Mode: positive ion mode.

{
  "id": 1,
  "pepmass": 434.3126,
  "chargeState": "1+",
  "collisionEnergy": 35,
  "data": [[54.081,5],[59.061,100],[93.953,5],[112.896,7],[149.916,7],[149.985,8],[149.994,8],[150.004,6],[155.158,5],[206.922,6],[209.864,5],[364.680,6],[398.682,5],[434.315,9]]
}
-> Ion formula C23H40N5O3+; adduct and structure open. Another ion of the same compound would help confirm this. RT = 1.8 min.
Peak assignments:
59.061: C2H7N2+
434.315: C23H40N5O3+ (precursor)

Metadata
Species: Vibrio cholerae
Instrument: Thermo Fusion Orbitrap
Sample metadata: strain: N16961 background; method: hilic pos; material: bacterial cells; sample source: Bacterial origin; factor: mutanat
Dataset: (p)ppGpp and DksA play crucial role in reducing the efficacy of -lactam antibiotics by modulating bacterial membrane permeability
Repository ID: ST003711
